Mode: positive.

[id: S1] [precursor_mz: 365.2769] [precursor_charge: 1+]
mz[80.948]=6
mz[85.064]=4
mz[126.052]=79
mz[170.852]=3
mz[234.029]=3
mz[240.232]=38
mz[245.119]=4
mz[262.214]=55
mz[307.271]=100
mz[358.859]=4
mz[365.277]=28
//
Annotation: [M+Na]+ of C19H38N2O3: Lauramidopropyl betaine, CCCCCCCCCCCC(=O)NCCC[N+](C)(C)CC(=O)[O-], or an isomer much like it. Observed at 545 s.
Annotated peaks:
  85.064: C5H9O+
  126.052: C4H9NNaO2+
  240.232: C15H30NO+ (C4H8NNaO2 lost)
  262.214: C15H29NNaO+ (C4H9NO2 lost)
  307.271: C17H36N2NaO+ (C2H2O2 lost)
  365.277: precursor
Possible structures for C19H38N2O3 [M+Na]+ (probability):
  Lauramidopropyl betaine, CCCCCCCCCCCC(=O)NCCC[N+](C)(C)CC(=O)[O-] 0.94
  not listed 0.06

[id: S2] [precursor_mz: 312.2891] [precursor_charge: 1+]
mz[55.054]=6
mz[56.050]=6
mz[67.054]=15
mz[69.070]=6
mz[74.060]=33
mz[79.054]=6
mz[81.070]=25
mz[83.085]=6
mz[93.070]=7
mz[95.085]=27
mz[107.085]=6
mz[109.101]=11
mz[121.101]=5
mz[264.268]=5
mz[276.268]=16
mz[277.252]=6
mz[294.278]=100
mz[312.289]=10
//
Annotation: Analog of SPB 17:1;O2; mass difference +26.0157, +C2H2. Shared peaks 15, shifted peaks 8. Formula C19H37NO2, [M+H]+. The scaffold is a hypothesis. Observed at 546 s.
Annotated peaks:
  55.054: C4H7+
  56.050: C3H6N+
  67.054: C5H7+
  69.070: C5H9+
  74.060: C3H8NO+
  79.054: C6H7+
  81.070: C6H9+
  83.085: C6H11+
  93.070: C7H9+
  95.085: C7H11+
  107.085: C8H11+
  109.101: C8H13+
  121.101: C9H13+ (C10H25NO2 lost)
  264.268: C18H34N+ (CH4O2 lost)
  276.268: C19H34N+ (2 H2O lost)
  294.278: C19H36NO+ (H2O lost)
  312.289: precursor

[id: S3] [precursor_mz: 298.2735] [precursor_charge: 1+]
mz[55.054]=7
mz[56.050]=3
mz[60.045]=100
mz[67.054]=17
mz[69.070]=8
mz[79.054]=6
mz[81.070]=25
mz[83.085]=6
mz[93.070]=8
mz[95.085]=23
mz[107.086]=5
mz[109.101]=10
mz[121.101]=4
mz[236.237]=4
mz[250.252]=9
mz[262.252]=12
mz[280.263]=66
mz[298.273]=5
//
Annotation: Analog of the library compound (CCCCCCCCCCCCCCCC(=O)NCC(C)O); mass difference -16.0313, -CH4. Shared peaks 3, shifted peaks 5. Likely C18H35NO2, observed as [M+H]+. The link is tentative. Observed at 549 s.
Annotated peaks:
  60.045: C2H6NO+
  67.054: C5H7+
  69.070: C5H9+
  79.054: C6H7+
  81.070: C6H9+
  83.085: C6H11+
  93.070: C7H9+
  95.085: C7H11+
  107.086: C8H11+ (C10H25NO2 lost)
  109.101: C8H13+ (C10H23NO2 lost)
  280.263: C18H34NO+ (H2O lost)
  298.273: precursor

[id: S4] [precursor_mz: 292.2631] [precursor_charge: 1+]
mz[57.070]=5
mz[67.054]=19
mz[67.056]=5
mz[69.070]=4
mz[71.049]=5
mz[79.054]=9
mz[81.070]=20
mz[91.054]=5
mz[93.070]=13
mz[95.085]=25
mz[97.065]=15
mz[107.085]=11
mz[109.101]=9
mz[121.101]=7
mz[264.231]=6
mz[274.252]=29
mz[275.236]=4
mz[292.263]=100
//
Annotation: Ion formula C19H34NO+; adduct and structure open. Observed at 551 s.
Annotated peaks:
  57.070: C4H9+
  67.054: C5H7+
  69.070: C5H9+
  71.049: C4H7O+
  79.054: C6H7+
  81.070: C6H9+
  91.054: C7H7+
  93.070: C7H9+ (C12H25NO lost)
  95.085: C7H11+ (C12H23NO lost)
  97.065: C6H9O+ (C13H25N lost)
  107.085: C8H11+ (C11H23NO lost)
  109.101: C8H13+ (C11H21NO lost)
  121.101: C9H13+ (C10H21NO lost)
  274.252: C19H32N+ (H2O lost)
  275.236: C19H31O+ (NH3 lost)
  292.263: precursor

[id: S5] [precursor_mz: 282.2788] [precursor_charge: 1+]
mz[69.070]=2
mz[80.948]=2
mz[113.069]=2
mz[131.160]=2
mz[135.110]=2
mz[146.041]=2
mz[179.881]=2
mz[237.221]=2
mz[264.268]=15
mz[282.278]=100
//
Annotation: Ion C18H36NO+, likely [M+H]+ of C18H35NO; structure open. Observed at 552 s.
Annotated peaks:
  69.070: C5H9+
  237.221: C16H29O+ (C2H7N lost)
  264.268: C18H34N+ (H2O lost)
  282.278: precursor

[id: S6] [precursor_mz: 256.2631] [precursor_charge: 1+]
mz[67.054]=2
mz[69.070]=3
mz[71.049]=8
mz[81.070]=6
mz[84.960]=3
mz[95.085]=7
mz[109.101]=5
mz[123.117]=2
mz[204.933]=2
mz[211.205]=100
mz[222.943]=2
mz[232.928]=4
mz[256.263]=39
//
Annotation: Ion formula C16H34NO+; adduct and structure open. Observed at 553 s.
Annotated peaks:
  71.049: C4H7O+ (C12H27N lost)
  81.070: C6H9+ (C10H25NO lost)
  95.085: C7H11+ (C9H23NO lost)
  109.101: C8H13+ (C8H21NO lost)
  211.205: C14H27O+ (C2H7N lost)
  256.263: precursor

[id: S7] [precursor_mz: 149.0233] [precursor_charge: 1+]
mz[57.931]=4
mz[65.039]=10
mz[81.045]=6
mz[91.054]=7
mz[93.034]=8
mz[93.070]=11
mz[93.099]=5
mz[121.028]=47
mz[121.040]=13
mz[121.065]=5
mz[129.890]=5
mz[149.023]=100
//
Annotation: Ion formula C8H5O3+; adduct and structure open. Observed at 553 s.
Annotated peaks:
  65.039: C5H5+ (C3O3 lost)
  93.034: C6H5O+ (C2O2 lost)
  121.028: C7H5O2+ (CO lost)
  149.023: precursor

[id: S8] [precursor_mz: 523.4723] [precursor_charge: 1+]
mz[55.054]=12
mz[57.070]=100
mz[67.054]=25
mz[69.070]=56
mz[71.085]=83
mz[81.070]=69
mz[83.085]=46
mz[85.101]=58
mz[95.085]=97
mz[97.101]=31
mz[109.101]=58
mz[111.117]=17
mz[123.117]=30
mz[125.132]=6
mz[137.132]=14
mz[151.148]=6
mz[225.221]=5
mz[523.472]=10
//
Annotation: Ion C33H63O4+, likely [M+H-H2O]+ of C33H64O5; structure open. Observed at 554 s.
Annotated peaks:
  55.054: C4H7+
  57.070: C4H9+
  67.054: C5H7+
  69.070: C5H9+
  71.085: C5H11+
  81.070: C6H9+
  83.085: C6H11+
  85.101: C6H13+
  95.085: C7H11+
  97.101: C7H13+
  109.101: C8H13+
  111.117: C8H15+
  123.117: C9H15+
  125.132: C9H17+
  137.132: C10H17+
  151.148: C11H19+
  225.221: C15H29O+
  523.472: precursor

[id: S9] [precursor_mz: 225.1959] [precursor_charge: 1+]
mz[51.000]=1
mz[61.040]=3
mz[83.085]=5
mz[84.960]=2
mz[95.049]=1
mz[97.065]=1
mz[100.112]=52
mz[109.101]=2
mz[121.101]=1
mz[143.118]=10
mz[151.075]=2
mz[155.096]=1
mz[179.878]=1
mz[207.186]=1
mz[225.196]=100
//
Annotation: Dicyclohexylurea, O=C(NC1CCCCC1)NC1CCCCC1; C13H24N2O, [M+H]+. No standard was run. Observed at 555 s.
Annotated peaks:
  83.085: C6H11+ from *C1CCCCC1
  100.112: C6H14N+ from *NC1CCCCC1
  143.118: C7H15N2O+ from *NC(=O)NC1CCCCC1
  225.196: precursor
Possible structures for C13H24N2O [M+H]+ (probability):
  Dicyclohexylurea, O=C(NC1CCCCC1)NC1CCCCC1 0.95
  not listed 0.05

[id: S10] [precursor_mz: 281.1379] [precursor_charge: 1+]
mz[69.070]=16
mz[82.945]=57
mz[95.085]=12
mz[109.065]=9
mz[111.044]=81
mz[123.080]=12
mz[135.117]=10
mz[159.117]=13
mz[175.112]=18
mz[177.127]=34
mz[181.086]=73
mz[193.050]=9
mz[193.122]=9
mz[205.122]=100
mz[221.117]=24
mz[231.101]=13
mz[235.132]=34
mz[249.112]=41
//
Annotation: Ion C15H21O5+, likely [M+H]+ of C15H20O5; structure open. Observed at 555 s.
Annotated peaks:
  69.070: C5H9+
  95.085: C7H11+ (C8H10O5 lost)
  109.065: C7H9O+ (C8H12O4 lost)
  111.044: C6H7O2+ (C9H14O3 lost)
  123.080: C8H11O+ (C7H10O4 lost)
  135.117: C10H15+ (C5H6O5 lost)
  159.117: C12H15+ (C3H6O5 lost)
  175.112: C12H15O+ (C3H6O4 lost)
  177.127: C12H17O+ (C3H4O4 lost)
  181.086: C10H13O3+ (C5H8O2 lost)
  193.050: C10H9O4+ (C5H12O lost)
  193.122: C12H17O2+ (C3H4O3 lost)
  205.122: C13H17O2+ (C2H4O3 lost)
  221.117: C13H17O3+ (C2H4O2 lost)
  231.101: C14H15O3+ (CH6O2 lost)
  235.132: C14H19O3+ (CH2O2 lost)
  249.112: C14H17O4+ (CH4O lost)
Possible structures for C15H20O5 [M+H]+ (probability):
  C=C(C)C1(C=CC(=CO)C(=O)OC)OC(=O)CC1(C)C 0.06
  (8alpha)-sclerotiorumin B, COC1=CC(=O)OC1(C)C(C)CC1(C)OC=C(C)C1=O 0.04
  not listed 0.90

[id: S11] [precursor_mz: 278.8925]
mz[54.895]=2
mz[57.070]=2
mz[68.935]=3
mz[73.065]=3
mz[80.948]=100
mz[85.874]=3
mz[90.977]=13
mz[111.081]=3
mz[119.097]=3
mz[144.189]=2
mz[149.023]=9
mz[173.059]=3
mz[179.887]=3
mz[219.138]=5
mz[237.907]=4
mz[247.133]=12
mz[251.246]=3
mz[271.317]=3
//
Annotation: Not annotated. Observed at 557 s.

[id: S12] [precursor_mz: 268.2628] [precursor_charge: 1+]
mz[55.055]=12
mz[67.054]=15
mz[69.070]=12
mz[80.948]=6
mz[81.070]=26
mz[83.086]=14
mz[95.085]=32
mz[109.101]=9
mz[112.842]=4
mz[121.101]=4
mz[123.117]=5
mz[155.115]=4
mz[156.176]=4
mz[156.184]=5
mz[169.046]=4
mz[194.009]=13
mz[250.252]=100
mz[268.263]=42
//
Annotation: Ion formula C17H34NO+; adduct and structure open. Observed at 558 s.
Annotated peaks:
  55.055: C4H7+
  67.054: C5H7+
  69.070: C5H9+ (C12H25NO lost)
  81.070: C6H9+ (C11H25NO lost)
  83.086: C6H11+ (C11H23NO lost)
  95.085: C7H11+ (C10H23NO lost)
  109.101: C8H13+ (C9H21NO lost)
  121.101: C9H13+ (C8H21NO lost)
  123.117: C9H15+ (C8H19NO lost)
  250.252: C17H32N+ (H2O lost)
  268.263: precursor

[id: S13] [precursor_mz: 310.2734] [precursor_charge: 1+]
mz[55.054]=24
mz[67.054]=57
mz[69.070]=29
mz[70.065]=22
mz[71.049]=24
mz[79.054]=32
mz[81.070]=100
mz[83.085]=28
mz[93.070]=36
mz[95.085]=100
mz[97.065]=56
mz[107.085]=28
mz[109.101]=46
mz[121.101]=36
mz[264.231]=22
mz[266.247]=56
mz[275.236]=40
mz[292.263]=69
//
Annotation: Ion formula C19H36NO2+; adduct and structure open. Observed at 559 s.
Annotated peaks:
  55.054: C4H7+
  67.054: C5H7+
  69.070: C5H9+
  70.065: C4H8N+
  71.049: C4H7O+
  79.054: C6H7+
  81.070: C6H9+
  83.085: C6H11+
  93.070: C7H9+
  95.085: C7H11+
  97.065: C6H9O+
  107.085: C8H11+
  109.101: C8H13+
  121.101: C9H13+ (C10H23NO2 lost)
  264.231: C17H30NO+ (C2H6O lost)
  266.247: C17H32NO+ (C2H4O lost)
  275.236: C19H31O+ (H2O + NH3 lost)
  292.263: C19H34NO+ (H2O lost)

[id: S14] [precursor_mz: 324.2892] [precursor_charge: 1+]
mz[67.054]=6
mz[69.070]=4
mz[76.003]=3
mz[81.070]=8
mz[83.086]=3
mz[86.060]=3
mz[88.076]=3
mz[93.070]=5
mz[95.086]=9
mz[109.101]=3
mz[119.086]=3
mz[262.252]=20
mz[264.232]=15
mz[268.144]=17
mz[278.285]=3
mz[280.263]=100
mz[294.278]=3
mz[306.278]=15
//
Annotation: Ion formula C20H38NO2+; adduct and structure open. Observed at 562 s.
Annotated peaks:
  67.054: C5H7+
  69.070: C5H9+
  81.070: C6H9+
  93.070: C7H9+
  95.086: C7H11+
  262.252: C18H32N+ (C2H6O2 lost)
  264.232: C17H30NO+ (C3H8O lost)
  280.263: C18H34NO+ (C2H4O lost)
  306.278: C20H36NO+ (H2O lost)

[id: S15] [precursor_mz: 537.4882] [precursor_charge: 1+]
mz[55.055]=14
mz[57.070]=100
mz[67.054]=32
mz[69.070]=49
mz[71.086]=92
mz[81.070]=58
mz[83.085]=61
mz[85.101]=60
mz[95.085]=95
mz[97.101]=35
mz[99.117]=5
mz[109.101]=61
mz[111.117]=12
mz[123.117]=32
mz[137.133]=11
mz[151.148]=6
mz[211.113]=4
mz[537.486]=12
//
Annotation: Ion formula C34H65O4+; adduct and structure open. Observed at 567 s.
Annotated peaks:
  55.055: C4H7+
  57.070: C4H9+
  67.054: C5H7+
  69.070: C5H9+
  71.086: C5H11+
  81.070: C6H9+
  83.085: C6H11+
  85.101: C6H13+
  95.085: C7H11+
  97.101: C7H13+
  99.117: C7H15+
  109.101: C8H13+
  111.117: C8H15+
  123.117: C9H15+
  137.133: C10H17+
  151.148: C11H19+
  537.486: precursor

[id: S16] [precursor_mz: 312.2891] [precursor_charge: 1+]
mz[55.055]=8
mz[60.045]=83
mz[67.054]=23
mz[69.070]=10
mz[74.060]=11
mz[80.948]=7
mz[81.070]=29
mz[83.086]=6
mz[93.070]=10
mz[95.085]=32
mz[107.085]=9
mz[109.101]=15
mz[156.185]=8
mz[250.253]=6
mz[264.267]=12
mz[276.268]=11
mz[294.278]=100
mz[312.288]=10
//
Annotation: Ion C19H38NO2+, likely [M+H]+ of C19H37NO2; structure open. Observed at 570 s.
Annotated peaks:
  55.055: C4H7+
  60.045: C2H6NO+
  67.054: C5H7+
  69.070: C5H9+
  74.060: C3H8NO+
  81.070: C6H9+
  83.086: C6H11+
  93.070: C7H9+
  95.085: C7H11+
  107.085: C8H11+
  109.101: C8H13+
  250.253: C17H32N+ (C2H6O2 lost)
  264.267: C18H34N+ (CH4O2 lost)
  276.268: C19H34N+ (2 H2O lost)
  294.278: C19H36NO+ (H2O lost)
  312.288: precursor

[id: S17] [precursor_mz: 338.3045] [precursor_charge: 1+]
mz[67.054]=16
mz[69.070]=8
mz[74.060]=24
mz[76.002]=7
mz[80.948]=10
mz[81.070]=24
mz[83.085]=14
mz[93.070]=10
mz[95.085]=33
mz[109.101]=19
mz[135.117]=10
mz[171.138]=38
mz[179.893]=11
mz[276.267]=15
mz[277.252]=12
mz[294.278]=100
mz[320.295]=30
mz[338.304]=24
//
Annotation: Ion formula C21H40NO2+; adduct and structure open. Observed at 570 s.
Annotated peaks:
  67.054: C5H7+
  69.070: C5H9+
  74.060: C3H8NO+
  81.070: C6H9+
  83.085: C6H11+
  93.070: C7H9+
  95.085: C7H11+
  109.101: C8H13+
  135.117: C10H15+
  171.138: C10H19O2+ (C11H21N lost)
  276.267: C19H34N+ (C2H6O2 lost)
  277.252: C19H33O+ (C2H7NO lost)
  294.278: C19H36NO+ (C2H4O lost)
  320.295: C21H38NO+ (H2O lost)
  338.304: precursor

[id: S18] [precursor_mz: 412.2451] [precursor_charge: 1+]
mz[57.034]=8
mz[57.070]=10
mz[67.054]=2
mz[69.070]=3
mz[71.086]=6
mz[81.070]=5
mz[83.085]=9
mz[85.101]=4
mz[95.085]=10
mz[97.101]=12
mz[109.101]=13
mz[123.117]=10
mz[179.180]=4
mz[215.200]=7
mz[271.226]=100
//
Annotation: Level 3: LPE 13:0 | C18H38NO7P | [M+H]+. The spectrum gives chain length, not branching or attachment site. Observed at 572 s.
Annotated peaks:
  57.034: C3H5O+
  57.070: C4H9+
  71.086: C5H11+
  81.070: C6H9+
  83.085: C6H11+
  85.101: C6H13+
  95.085: C7H11+
  97.101: C7H13+
  109.101: C8H13+
  123.117: C9H15+
  215.200: C13H27O2+ (C5H12NO5P lost)
  271.226: C16H31O3+ (C2H8NO4P lost)

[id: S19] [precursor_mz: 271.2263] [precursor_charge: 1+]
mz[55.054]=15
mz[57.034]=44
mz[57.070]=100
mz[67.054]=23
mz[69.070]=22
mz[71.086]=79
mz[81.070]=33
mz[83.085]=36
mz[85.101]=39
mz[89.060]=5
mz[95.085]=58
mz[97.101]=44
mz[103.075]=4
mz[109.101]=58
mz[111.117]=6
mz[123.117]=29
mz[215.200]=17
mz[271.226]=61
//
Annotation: Ion formula C16H31O3+; adduct and structure open. Class: Glycerolipids. Co-elutes with S18, which gives this ion as a fragment: possibly formed in the source. Observed at 573 s.
Annotated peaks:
  55.054: C4H7+
  57.034: C3H5O+
  57.070: C4H9+
  67.054: C5H7+
  69.070: C5H9+
  71.086: C5H11+
  81.070: C6H9+ (C10H22O3 lost)
  83.085: C6H11+ (C10H20O3 lost)
  85.101: C6H13+ (C10H18O3 lost)
  95.085: C7H11+ (C9H20O3 lost)
  97.101: C7H13+ (C9H18O3 lost)
  109.101: C8H13+ (C8H18O3 lost)
  111.117: C8H15+ (C8H16O3 lost)
  123.117: C9H15+ (C7H16O3 lost)
  215.200: C13H27O2+ (C3H4O lost)
  271.226: precursor

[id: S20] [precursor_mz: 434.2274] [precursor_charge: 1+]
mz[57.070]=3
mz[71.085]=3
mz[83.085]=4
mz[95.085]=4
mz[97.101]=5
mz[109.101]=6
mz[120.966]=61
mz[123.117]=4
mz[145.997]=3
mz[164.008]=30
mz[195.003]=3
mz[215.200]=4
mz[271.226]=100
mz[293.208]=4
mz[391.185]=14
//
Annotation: [M+Na]+ of LPE 13:0, C18H38NO7P. Observed at 573 s.
Annotated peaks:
  95.085: C7H11+
  97.101: C7H13+
  109.101: C8H13+
  164.008: C2H8NNaO4P+
  215.200: C13H27O2+
  271.226: C16H31O3+ (C2H7NNaO4P lost)
  391.185: C16H33NaO7P+ (C2H5N lost)

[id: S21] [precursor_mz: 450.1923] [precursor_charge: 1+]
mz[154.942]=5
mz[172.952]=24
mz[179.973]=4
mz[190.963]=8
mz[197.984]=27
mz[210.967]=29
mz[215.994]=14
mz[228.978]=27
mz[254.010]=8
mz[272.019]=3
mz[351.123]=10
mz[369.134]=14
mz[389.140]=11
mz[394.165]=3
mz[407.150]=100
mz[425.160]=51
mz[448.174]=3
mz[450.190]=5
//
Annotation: No annotation. Observed at 574 s.

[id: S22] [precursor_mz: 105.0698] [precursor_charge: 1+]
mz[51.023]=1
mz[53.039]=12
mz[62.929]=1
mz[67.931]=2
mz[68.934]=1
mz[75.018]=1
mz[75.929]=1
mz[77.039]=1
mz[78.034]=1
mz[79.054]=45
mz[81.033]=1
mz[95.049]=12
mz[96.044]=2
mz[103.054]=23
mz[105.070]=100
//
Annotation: Ion formula C8H9+; adduct and structure open. Observed at 578 s.
Annotated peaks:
  53.039: C4H5+ (C4H4 lost)
  79.054: C6H7+ (C2H2 lost)
  105.070: precursor

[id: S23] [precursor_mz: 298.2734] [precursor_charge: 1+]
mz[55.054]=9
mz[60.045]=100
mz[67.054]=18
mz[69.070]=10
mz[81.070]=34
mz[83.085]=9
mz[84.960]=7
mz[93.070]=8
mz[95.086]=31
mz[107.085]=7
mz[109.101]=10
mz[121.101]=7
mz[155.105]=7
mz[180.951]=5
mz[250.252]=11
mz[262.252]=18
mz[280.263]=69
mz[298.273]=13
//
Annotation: Ion formula C18H36NO2+; adduct and structure open. Observed at 582 s.
Annotated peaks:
  55.054: C4H7+
  60.045: C2H6NO+
  67.054: C5H7+
  69.070: C5H9+
  81.070: C6H9+
  83.085: C6H11+
  93.070: C7H9+
  95.086: C7H11+
  107.085: C8H11+ (C10H25NO2 lost)
  109.101: C8H13+ (C10H23NO2 lost)
  121.101: C9H13+ (C9H23NO2 lost)
  250.252: C17H32N+ (CH4O2 lost)
  262.252: C18H32N+ (2 H2O lost)
  280.263: C18H34NO+ (H2O lost)
  298.273: precursor

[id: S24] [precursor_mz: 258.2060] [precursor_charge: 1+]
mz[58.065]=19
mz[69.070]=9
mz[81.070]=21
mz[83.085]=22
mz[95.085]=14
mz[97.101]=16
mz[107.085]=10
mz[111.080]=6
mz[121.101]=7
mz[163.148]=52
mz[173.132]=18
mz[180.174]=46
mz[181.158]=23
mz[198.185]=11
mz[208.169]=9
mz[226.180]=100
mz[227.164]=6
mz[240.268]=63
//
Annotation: Ion C14H28NO3+, likely [M+H]+ of C14H27NO3; structure open. Observed at 582 s.
Annotated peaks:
  58.065: C3H8N+
  69.070: C5H9+ (C9H19NO3 lost)
  81.070: C6H9+ (C8H19NO3 lost)
  83.085: C6H11+ (C8H17NO3 lost)
  95.085: C7H11+ (C7H17NO3 lost)
  97.101: C7H13+ (C7H15NO3 lost)
  107.085: C8H11+ (C6H17NO3 lost)
  111.080: C7H11O+ (C7H17NO2 lost)
  121.101: C9H13+ (C5H15NO3 lost)
  163.148: C12H19+ (C2H9NO3 lost)
  173.132: C13H17+ (CH11NO3 lost)
  180.174: C12H22N+ (C2H6O3 lost)
  181.158: C12H21O+ (C2H7NO2 lost)
  198.185: C12H24NO+ (C2H4O2 lost)
  208.169: C13H22NO+ (CH6O2 lost)
  226.180: C13H24NO2+ (CH4O lost)
  227.164: C13H23O3+ (CH5N lost)
Possible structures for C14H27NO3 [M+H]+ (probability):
  COC(=O)CCCCCCCCCCCC(N)=O (in silico) 0.09
  14-amino-14-oxotetradecanoic acid, NC(=O)CCCCCCCCCCCCC(=O)O (in silico) 0.03
  not listed 0.88

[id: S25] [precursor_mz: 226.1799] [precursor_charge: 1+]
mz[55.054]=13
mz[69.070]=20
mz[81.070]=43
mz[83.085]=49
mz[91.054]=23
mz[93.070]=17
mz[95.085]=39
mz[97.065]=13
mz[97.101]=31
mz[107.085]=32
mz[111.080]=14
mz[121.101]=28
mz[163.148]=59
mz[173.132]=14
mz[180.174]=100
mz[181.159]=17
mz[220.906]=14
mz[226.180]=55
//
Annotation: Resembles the [M+H-H2O]+ spectrum of FA 13:1;O2 (m/z 227.1642); the precursor differs by +HN -O. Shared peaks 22, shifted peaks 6. Ion formula C13H24NO2+. Suggests O replaced by NH (such as acid to amide). The link is tentative. Co-elutes with S24, which gives this ion as a fragment: possibly formed in the source. Observed at 582 s.
Annotated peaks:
  55.054: C4H7+ (C9H17NO2 lost)
  69.070: C5H9+ (C8H15NO2 lost)
  81.070: C6H9+ (C7H15NO2 lost)
  83.085: C6H11+ (C7H13NO2 lost)
  93.070: C7H9+ (C6H15NO2 lost)
  95.085: C7H11+ (C6H13NO2 lost)
  97.065: C6H9O+ (C7H15NO lost)
  97.101: C7H13+ (C6H11NO2 lost)
  107.085: C8H11+ (C5H13NO2 lost)
  111.080: C7H11O+ (C6H13NO lost)
  121.101: C9H13+ (C4H11NO2 lost)
  163.148: C12H19+ (CH5NO2 lost)
  180.174: C12H22N+ (CH2O2 lost)
  181.159: C12H21O+ (CH3NO lost)
  226.180: precursor

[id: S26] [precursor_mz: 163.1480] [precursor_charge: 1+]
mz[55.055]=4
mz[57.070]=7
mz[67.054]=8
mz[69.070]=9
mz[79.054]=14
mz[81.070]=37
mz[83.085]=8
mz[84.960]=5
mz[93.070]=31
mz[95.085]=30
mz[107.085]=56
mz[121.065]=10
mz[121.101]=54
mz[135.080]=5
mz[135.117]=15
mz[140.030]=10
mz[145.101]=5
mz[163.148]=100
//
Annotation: Ion formula C12H19+; adduct and structure open. May be an in-source fragment. Observed at 583 s.
Annotated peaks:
  55.055: C4H7+ (C8H12 lost)
  57.070: C4H9+ (C8H10 lost)
  67.054: C5H7+ (C7H12 lost)
  69.070: C5H9+ (C7H10 lost)
  79.054: C6H7+ (C6H12 lost)
  81.070: C6H9+ (C6H10 lost)
  83.085: C6H11+ (C6H8 lost)
  93.070: C7H9+ (C5H10 lost)
  95.085: C7H11+ (C5H8 lost)
  107.085: C8H11+ (C4H8 lost)
  121.101: C9H13+ (C3H6 lost)
  135.117: C10H15+ (C2H4 lost)
  163.148: precursor

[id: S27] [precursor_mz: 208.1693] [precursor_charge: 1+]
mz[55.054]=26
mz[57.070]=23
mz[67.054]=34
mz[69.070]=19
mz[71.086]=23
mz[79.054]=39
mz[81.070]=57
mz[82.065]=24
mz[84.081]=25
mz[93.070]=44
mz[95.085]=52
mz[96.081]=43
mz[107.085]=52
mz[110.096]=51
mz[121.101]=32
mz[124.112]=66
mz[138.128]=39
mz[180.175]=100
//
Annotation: Ion formula C13H22NO+; adduct and structure open. Observed at 583 s.
Annotated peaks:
  55.054: C4H7+ (C9H15NO lost)
  57.070: C4H9+ (C9H13NO lost)
  67.054: C5H7+ (C8H15NO lost)
  69.070: C5H9+ (C8H13NO lost)
  71.086: C5H11+ (C8H11NO lost)
  79.054: C6H7+ (C7H15NO lost)
  81.070: C6H9+ (C7H13NO lost)
  82.065: C5H8N+ (C8H14O lost)
  84.081: C5H10N+ (C8H12O lost)
  93.070: C7H9+ (C6H13NO lost)
  95.085: C7H11+ (C6H11NO lost)
  96.081: C6H10N+ (C7H12O lost)
  107.085: C8H11+ (C5H11NO lost)
  110.096: C7H12N+ (C6H10O lost)
  121.101: C9H13+ (C4H9NO lost)
  124.112: C8H14N+ (C5H8O lost)
  138.128: C9H16N+ (C4H6O lost)
  180.175: C12H22N+ (CO lost)

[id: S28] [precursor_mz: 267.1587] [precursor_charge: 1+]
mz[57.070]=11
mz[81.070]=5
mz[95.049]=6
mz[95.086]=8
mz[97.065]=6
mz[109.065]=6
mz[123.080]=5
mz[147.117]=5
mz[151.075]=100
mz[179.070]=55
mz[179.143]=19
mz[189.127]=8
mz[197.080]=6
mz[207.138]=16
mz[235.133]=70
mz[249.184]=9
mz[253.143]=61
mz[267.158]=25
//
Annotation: Ion C15H23O4+, likely [M+H]+ of C15H22O4; structure open. Observed at 586 s.
Annotated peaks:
  57.070: C4H9+
  81.070: C6H9+ (C9H14O4 lost)
  95.049: C6H7O+ (C9H16O3 lost)
  95.086: C7H11+ (C8H12O4 lost)
  97.065: C6H9O+ (C9H14O3 lost)
  109.065: C7H9O+ (C8H14O3 lost)
  123.080: C8H11O+ (C7H12O3 lost)
  147.117: C11H15+ (C4H8O4 lost)
  151.075: C9H11O2+ (C6H12O2 lost)
  179.070: C10H11O3+ (C5H12O lost)
  179.143: C12H19O+ (C3H4O3 lost)
  189.127: C13H17O+ (C2H6O3 lost)
  197.080: C10H13O4+ (C5H10 lost)
  207.138: C13H19O2+ (C2H4O2 lost)
  235.133: C14H19O3+ (CH4O lost)
  253.143: C14H21O4+ (CH2 lost)
  267.158: precursor

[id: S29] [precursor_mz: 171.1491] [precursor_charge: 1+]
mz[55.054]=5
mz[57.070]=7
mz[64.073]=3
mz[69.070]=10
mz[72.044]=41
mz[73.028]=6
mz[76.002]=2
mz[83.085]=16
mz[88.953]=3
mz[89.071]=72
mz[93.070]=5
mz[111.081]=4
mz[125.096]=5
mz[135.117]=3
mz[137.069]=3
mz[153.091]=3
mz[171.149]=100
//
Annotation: Ion C9H19N2O+, likely [M+H]+ of C9H18N2O; structure open. Observed at 587 s.
Annotated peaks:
  55.054: C4H7+ (C5H12N2O lost)
  57.070: C4H9+ (C5H10N2O lost)
  69.070: C5H9+ (C4H10N2O lost)
  72.044: C3H6NO+ (C6H13N lost)
  83.085: C6H11+ (C3H8N2O lost)
  89.071: C3H9N2O+ (C6H10 lost)
  93.070: C7H9+ (C2H10N2O lost)
  111.081: C7H11O+ (C2H8N2 lost)
  125.096: C8H13O+ (CH6N2 lost)
  171.149: precursor
Possible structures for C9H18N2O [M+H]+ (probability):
  3-Cyclohexyl-1,1-dimethylurea, CN(C)C(=O)NC1CCCCC1 0.24
  not listed 0.76

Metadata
Sample origin: Bacteroides thetaiotaomicron
Genotype: wild type
Strain: VPI-5482
Treatment: alkyne palmitic acid
Method: positive mode, data-dependent MS2
Title: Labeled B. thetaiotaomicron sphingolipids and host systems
Keywords: Metabolomics, Microbiome
MassIVE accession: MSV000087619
